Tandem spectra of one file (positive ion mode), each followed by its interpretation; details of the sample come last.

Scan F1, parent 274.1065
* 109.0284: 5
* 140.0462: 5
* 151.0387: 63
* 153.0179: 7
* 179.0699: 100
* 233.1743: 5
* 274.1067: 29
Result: Fragment formulas: 179.0699 C10H11O3+, 153.0179 C7H5O4+, 151.0387 C8H7O3+. Formula C15H15NO4 ([M+H]+), rings plus double bonds: 9. No structure assigned. Eluted at 2.4 min.

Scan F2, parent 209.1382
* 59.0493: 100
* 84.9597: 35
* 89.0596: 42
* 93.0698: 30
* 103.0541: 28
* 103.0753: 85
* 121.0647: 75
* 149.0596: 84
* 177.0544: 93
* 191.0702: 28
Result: Assigned ions: 103.0753 C5H11O2+, 59.0493 C3H7O+. Ion C9H21O5+, likely [M+H]+ of C9H20O5; structure open. Estimated probability 0.99. Eluted at 2.4 min.
Chance of each structure for C9H20O5 [M+H]+: COCCOCCOCCOCCO 30%; none of these 70%

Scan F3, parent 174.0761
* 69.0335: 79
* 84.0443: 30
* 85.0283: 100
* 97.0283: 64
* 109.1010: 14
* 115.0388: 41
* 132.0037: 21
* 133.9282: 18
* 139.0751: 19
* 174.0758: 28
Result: Main product ions: 97.0283 C5H5O2+, 85.0283 C4H5O2+, 69.0335 C4H5O+. The ion is C7H12NO4+. Estimated probability 0.99. Eluted at 2.5 min.

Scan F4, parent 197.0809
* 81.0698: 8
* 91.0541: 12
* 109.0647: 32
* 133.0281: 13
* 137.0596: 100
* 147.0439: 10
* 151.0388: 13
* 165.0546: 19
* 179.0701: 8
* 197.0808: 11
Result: Fragment formulas: 165.0546 C9H9O3+, 151.0388 C8H7O3+, 147.0439 C9H7O2+, 137.0596 C8H9O2+, 109.0647 C7H9O+, 91.0541 C7H7+. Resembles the [M+H]+ spectrum of 1-(2,4-dihydroxy-5-methylphenyl)-2-(4-methylphenoxy)ethanone (Cc1ccc(OCC(=O)c2cc(C)c(O)cc2O)cc1, m/z 273.1121); the precursor differs by -C6H4. Formula C10H12O4, [M+H]+. The scaffold is a hypothesis. Eluted at 2.5 min.

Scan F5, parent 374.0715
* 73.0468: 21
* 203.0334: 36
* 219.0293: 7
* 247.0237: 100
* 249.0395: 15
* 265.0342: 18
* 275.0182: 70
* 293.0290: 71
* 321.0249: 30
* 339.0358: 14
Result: Assigned ions: 293.0290 C13H9O8+, 247.0237 C12H7O6+. The ion is C14H16NO11+. Estimated probability 1.00. Eluted at 2.6 min.

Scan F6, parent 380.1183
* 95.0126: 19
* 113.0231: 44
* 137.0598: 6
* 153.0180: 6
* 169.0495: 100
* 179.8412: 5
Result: The ion is C14H22NO11+. Class: Organooxygen compounds. Estimated probability 1.00. Eluted at 2.6 min.

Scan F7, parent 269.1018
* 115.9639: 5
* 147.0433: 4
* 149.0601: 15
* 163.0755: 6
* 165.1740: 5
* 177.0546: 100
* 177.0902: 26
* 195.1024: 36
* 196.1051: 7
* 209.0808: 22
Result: Peaks explained: 209.0808 C11H13O4+, 177.0902 C11H13O2+, 177.0546 C10H9O3+. Ion C13H17O6+, likely [M+H]+ of C13H16O6; structure open. Estimated probability 0.95. Eluted at 2.7 min.
Chance of each structure for C13H16O6 [M+H]+: genipin 10-acetate, COC(=O)C1=COC(O)C2C(COC(C)=O)=CCC12 8%; COC(=O)C1=COC(OC(C)=O)C2C(C=O)CCC12 8%; none of these 84%

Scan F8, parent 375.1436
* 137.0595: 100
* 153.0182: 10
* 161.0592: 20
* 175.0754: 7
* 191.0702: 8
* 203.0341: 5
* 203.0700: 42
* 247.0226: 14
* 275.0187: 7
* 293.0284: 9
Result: Fragments: 203.0700 C12H11O3+, 137.0595 C8H9O2+. Ion C20H23O7+, likely [M+H]+ of C20H22O7; structure open. Estimated probability 0.94. Eluted at 2.7 min.

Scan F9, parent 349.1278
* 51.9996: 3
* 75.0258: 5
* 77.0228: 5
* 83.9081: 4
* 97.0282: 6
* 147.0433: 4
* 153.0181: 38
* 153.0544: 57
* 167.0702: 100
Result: Main product ions: 167.0702 C9H11O3+, 153.0544 C8H9O3+, 153.0181 C7H5O4+. Ion C18H21O7+, likely [M+H]+ of C18H20O7; structure open. Estimated probability 0.71. Eluted at 2.8 min.

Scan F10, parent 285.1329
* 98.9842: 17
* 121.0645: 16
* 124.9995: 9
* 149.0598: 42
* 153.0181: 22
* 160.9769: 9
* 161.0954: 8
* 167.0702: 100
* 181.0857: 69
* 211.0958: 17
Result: Peaks explained: 181.0857 C10H13O3+, 167.0702 C9H11O3+. Ion C14H21O6+, likely [M+H]+ of C14H20O6; structure open. Estimated probability 0.91. Eluted at 2.8 min.

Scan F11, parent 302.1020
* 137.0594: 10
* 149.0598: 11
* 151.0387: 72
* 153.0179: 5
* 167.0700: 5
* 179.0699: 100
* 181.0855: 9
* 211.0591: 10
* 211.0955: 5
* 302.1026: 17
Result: Tentative composition C16H16NO5+. Another ion of the same compound would help confirm this. Estimated probability 0.70. Eluted at 2.9 min.

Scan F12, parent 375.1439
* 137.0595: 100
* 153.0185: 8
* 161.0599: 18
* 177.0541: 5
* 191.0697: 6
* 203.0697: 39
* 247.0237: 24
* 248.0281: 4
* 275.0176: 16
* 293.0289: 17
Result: Fragments: 203.0697 C12H11O3+, 137.0595 C8H9O2+. Ion C20H23O7+, likely [M+H]+ of C20H22O7; structure open. Estimated probability 0.95. Eluted at 3.1 min.

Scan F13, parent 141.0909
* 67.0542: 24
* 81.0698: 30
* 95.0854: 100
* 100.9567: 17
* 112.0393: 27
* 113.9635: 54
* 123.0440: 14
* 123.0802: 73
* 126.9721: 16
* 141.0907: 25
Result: Main product ions: 123.0802 C8H11O+, 95.0854 C7H11+, 81.0698 C6H9+, 67.0542 C5H7+. The ion is C8H13O2+. Estimated probability 1.00. Eluted at 3.1 min.

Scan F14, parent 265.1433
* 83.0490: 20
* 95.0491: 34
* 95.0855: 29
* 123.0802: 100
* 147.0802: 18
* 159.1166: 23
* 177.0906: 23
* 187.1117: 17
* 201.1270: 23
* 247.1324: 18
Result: Assigned ions: 123.0802 C8H11O+, 95.0491 C6H7O+. Level 4: C15H21O4+. Eluted at 3.2 min.

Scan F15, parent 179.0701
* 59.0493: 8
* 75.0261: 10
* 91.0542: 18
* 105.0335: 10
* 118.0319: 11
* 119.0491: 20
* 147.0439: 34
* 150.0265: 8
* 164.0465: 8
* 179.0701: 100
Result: Fragments: 147.0439 C9H7O2+, 119.0491 C8H7O+, 91.0542 C7H7+. The ion is C10H11O3+. Estimated probability 1.00. Eluted at 3.2 min.

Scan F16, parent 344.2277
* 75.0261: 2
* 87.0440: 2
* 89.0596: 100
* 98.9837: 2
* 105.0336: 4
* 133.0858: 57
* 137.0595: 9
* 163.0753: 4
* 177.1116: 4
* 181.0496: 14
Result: Peaks explained: 137.0595 C8H9O2+, 133.0858 C6H13O3+, 89.0596 C4H9O2+. C14H30O8, seen as [M+NH4]+; assigned to heptaethylene glycol, OCCOCCOCCOCCOCCOCCOCCO. Class: Organooxygen compounds. Estimated probability 0.91. Eluted at 3.2 min.
Chance of each structure for C14H30O8 [M+NH4]+: heptaethylene glycol, OCCOCCOCCOCCOCCOCCOCCO 91%; none of these 9%

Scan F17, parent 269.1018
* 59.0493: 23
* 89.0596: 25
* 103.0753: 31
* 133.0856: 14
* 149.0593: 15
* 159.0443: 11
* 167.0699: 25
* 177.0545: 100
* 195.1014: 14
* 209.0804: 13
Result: Main product ions: 177.0545 C10H9O3+, 167.0699 C9H11O3+, 103.0753 C5H11O2+, 89.0596 C4H9O2+. Ion C13H17O6+, likely [M+H]+ of C13H16O6; structure open. Estimated probability 0.92. Eluted at 3.2 min.
Chance of each structure for C13H16O6 [M+H]+: genipin 10-acetate, COC(=O)C1=COC(O)C2C(COC(C)=O)=CCC12 8%; COC(=O)C1=COC(OC(C)=O)C2C(C=O)CCC12 8%; none of these 84%

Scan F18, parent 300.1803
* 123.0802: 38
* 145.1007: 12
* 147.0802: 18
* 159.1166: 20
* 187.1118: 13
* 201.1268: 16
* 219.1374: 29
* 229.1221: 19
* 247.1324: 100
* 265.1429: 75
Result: Fragment formulas: 265.1429 C15H21O4+, 247.1324 C15H19O3+, 219.1374 C14H19O2+, 123.0802 C8H11O+. The ion is C15H26NO5+. Estimated probability 1.00. Eluted at 3.2 min.

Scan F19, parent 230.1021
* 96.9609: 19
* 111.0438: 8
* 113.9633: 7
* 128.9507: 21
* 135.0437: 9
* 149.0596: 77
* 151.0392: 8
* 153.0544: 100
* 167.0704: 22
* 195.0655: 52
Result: Peaks explained: 195.0655 C10H11O4+, 167.0704 C9H11O3+, 153.0544 C8H9O3+, 149.0596 C9H9O2+, 135.0437 C8H7O2+, 111.0438 C6H7O2+. Ion C10H16NO5+, likely [M+NH4]+ of C10H12O5; structure open. Estimated probability 0.96. Eluted at 3.3 min.

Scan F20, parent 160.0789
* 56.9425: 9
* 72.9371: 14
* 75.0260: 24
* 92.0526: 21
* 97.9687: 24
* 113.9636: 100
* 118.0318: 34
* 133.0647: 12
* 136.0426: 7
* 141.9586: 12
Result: No confident match or formula. Eluted at 3.3 min.

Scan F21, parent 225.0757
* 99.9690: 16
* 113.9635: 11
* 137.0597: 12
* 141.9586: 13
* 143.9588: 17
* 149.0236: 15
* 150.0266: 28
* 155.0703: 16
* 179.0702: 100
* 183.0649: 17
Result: Peaks explained: 183.0649 C9H11O4+, 179.0702 C10H11O3+, 155.0703 C8H11O3+. Ion C11H13O5+, likely [M+H]+ of C11H12O5; structure open. Estimated probability 0.95. Eluted at 3.3 min.

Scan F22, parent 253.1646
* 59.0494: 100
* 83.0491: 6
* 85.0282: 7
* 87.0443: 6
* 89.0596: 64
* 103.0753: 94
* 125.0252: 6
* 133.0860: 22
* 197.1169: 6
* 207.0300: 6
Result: Fragments: 103.0753 C5H11O2+, 59.0494 C3H7O+. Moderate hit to 2,5,8,11,14-Pentaoxahexadecan-16-ol, C(COCCOCCO)OCCOCCOC; C11H24O6 as [M+H]+. The formula is firmer than the structure. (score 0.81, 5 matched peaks). Eluted at 3.4 min.

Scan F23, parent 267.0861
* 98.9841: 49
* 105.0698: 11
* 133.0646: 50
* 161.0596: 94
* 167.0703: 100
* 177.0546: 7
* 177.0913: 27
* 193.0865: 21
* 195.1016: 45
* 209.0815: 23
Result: Fragments: 167.0703 C9H11O3+, 161.0596 C10H9O2+. Ion C13H15O6+, likely [M+H]+ of C13H14O6; structure open. Estimated probability 0.73. Eluted at 3.4 min.

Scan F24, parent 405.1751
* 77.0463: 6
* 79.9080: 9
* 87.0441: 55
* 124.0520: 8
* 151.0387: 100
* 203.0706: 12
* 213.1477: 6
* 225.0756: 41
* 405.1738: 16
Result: Assigned ions: 225.0756 C11H13O5+, 213.1477 C12H21O3+, 203.0706 C12H11O3+, 151.0387 C8H7O3+, 87.0441 C4H7O2+. Ion C18H29O10+; neutral C18H28O10, RDBE 5; structure open. Eluted at 3.4 min.

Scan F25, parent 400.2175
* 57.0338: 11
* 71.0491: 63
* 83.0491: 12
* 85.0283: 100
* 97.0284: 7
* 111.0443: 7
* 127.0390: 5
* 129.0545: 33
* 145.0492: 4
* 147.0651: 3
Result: Peaks explained: 85.0283 C4H5O2+, 71.0491 C4H7O+. Ion C16H34NO10+, likely [M+NH4]+ of C16H30O10; structure open. Estimated probability 0.98. Eluted at 3.5 min.
Chance of each structure for C16H30O10 [M+NH4]+: CCCCOC1OC(COC2OC(C)C(O)C(O)C2O)C(O)C(O)C1O (in silico) 8%; CC1OC(OCC2OC(OC(C)(C)C)C(O)C(O)C2O)C(O)C(O)C1O 6%; CCCCOC1OC(CO)C(O)C(O)C1OC1OC(C)C(O)C(O)C1O (in silico) 4%; CCC(C)OC1OC(COC2OC(C)C(O)C(O)C2O)C(O)C(O)C1O (in silico) 3%; none of these 79%

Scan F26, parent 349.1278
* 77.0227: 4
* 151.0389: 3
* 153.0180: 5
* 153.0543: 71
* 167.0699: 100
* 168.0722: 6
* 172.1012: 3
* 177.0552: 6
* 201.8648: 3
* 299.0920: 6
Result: Main product ions: 167.0699 C9H11O3+, 153.0543 C8H9O3+. Ion C18H21O7+, likely [M+H]+ of C18H20O7; structure open. Class: Flavonoids. Estimated probability 0.98. Eluted at 3.5 min.
Chance of each structure for C18H20O7 [M+H]+: COc1cc(OC)c2c(c1)OC(c1cc(O)c(O)c(OC)c1)C(O)C2 7%; COc1cc(O)c2c(c1)OC(c1cc(O)c(OC)c(OC)c1)C(O)C2 (in silico) 4%; none of these 89%

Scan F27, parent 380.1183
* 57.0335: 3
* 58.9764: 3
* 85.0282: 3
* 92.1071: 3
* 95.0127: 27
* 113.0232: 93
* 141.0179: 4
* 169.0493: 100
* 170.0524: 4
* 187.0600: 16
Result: Fragment formulas: 169.0493 C8H9O4+, 113.0232 C5H5O3+, 95.0127 C5H3O2+. The ion is C14H22NO11+. Class: Organooxygen compounds. Estimated probability 1.00. Eluted at 3.6 min.

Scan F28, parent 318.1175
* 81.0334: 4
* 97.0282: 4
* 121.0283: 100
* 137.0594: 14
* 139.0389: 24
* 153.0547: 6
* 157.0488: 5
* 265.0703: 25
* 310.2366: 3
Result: Assigned ions: 265.0703 C13H13O6+, 121.0283 C7H5O2+. The ion is C13H20NO8+. Estimated probability 0.98. Eluted at 3.7 min.

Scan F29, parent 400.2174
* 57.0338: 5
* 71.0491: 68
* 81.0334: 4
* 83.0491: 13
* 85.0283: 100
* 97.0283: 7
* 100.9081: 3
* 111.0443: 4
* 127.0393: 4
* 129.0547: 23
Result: Fragments: 129.0547 C6H9O3+, 85.0283 C4H5O2+, 71.0491 C4H7O+. Ion C16H34NO10+, likely [M+NH4]+ of C16H30O10; structure open. Estimated probability 0.97. Eluted at 3.9 min.
Chance of each structure for C16H30O10 [M+NH4]+: CCCCOC1OC(COC2OC(C)C(O)C(O)C2O)C(O)C(O)C1O (in silico) 8%; CC1OC(OCC2OC(OC(C)(C)C)C(O)C(O)C2O)C(O)C(O)C1O 6%; CCCCOC1OC(CO)C(O)C(O)C1OC1OC(C)C(O)C(O)C1O (in silico) 4%; CCC(C)OC1OC(COC2OC(C)C(O)C(O)C2O)C(O)C(O)C1O (in silico) 3%; none of these 79%

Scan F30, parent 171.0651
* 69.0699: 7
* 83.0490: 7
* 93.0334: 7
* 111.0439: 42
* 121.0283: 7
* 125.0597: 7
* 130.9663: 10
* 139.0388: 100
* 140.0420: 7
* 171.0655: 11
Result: Assigned ions: 139.0388 C7H7O3+, 111.0439 C6H7O2+. Level 3: related to the [M+H-H2O]+ ion of 3,4-Dihydroxymandelic acid, O=C(O)C(O)c1ccc(O)c(O)c1, with +H4 (+4.0313 Da). Ion formula C8H11O4+. The formula is firmer than the structure. Eluted at 4.0 min.

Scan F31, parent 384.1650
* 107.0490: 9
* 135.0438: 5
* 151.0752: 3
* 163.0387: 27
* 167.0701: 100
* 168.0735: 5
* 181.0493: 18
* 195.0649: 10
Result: Fragments: 181.0493 C9H9O4+, 167.0701 C9H11O3+, 163.0387 C9H7O3+. Ion C18H26NO8+; neutral C18H22O8, RDBE 8; structure open. Eluted at 4.1 min.

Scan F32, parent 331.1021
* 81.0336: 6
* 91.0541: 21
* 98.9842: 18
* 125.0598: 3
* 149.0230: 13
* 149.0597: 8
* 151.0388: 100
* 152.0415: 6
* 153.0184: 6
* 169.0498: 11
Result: Main product ions: 151.0388 C8H7O3+, 91.0541 C7H7+. Tentative composition C14H19O9+. Estimated probability 0.68. Eluted at 4.1 min.

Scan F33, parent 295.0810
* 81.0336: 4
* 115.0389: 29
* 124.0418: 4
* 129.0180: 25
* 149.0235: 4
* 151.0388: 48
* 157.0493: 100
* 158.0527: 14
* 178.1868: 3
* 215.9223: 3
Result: Peaks explained: 157.0493 C7H9O4+, 151.0388 C8H7O3+, 129.0180 C5H5O4+, 115.0389 C5H7O3+, 81.0336 C5H5O+. Tentative composition C14H15O7+. Estimated probability 0.89. Eluted at 4.2 min.

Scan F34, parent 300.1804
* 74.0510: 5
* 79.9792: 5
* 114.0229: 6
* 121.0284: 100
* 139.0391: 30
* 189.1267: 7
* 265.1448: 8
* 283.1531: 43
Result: Assigned ions: 283.1531 C15H23O5+, 121.0284 C7H5O2+. Ion C15H26NO5+, likely [M+NH4]+ of C15H22O5; structure open. Estimated probability 0.99. Eluted at 4.5 min.
Chance of each structure for C15H22O5 [M+NH4]+: 2-(2-butoxyethoxy)ethyl 4-hydroxybenzoate, CCCCOCCOCCOC(=O)c1ccc(O)cc1 35%; 4-[2-(2-butoxyethoxy)ethoxy]benzoic acid, CCCCOCCOCCOc1ccc(C(=O)O)cc1 4%; none of these 61%

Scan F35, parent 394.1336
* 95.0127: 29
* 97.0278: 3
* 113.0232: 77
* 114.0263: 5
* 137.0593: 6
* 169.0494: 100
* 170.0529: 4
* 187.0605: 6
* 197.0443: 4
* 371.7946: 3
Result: Fragments: 197.0443 C9H9O5+, 187.0605 C8H11O5+, 169.0494 C8H9O4+, 137.0593 C8H9O2+, 113.0232 C5H5O3+, 95.0127 C5H3O2+. The ion is C15H24NO11+. Estimated probability 0.96. Eluted at 4.5 min.

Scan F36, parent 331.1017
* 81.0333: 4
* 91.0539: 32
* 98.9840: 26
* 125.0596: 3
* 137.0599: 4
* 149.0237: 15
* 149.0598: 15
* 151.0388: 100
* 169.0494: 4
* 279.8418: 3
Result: Peaks explained: 169.0494 C8H9O4+, 151.0388 C8H7O3+, 149.0598 C9H9O2+, 149.0237 C8H5O3+, 91.0539 C7H7+. Tentative composition C14H19O9+. Estimated probability 0.68. Eluted at 4.5 min.

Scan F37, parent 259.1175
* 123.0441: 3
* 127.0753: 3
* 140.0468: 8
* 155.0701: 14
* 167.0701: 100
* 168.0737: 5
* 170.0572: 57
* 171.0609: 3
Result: Assigned ions: 167.0701 C9H11O3+, 155.0701 C8H11O3+. Ion C12H19O6+, likely [M+H]+ of C12H18O6; structure open. Estimated probability 1.00. Eluted at 4.6 min.
Chance of each structure for C12H18O6 [M+H]+: 3-[4-(hydroxymethyl)-2,6-dimethoxyphenoxy]propane-1,2-diol, COc1cc(CO)cc(OC)c1OCC(O)CO 30%; COc1cc(CO)cc(OC)c1OC(CO)CO (in silico) 6%; none of these 64%

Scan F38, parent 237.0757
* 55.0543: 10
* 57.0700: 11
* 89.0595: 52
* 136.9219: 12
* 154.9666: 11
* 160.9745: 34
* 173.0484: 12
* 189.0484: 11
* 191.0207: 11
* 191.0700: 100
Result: Fragments: 191.0700 C11H11O3+, 89.0595 C4H9O2+, 57.0700 C4H9+, 55.0543 C4H7+. Ion C12H13O5+, likely [M+H]+ of C12H12O5; structure open. Estimated probability 0.93. Eluted at 4.7 min.

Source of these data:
Listed for the study as a whole: Aspergillaceae sp., Meruliaceae sp.
Mass spectrometer: Q Exactive Plus
This injection: material: unwetted wood shavings; extract: 50/50 methanol/water
Title: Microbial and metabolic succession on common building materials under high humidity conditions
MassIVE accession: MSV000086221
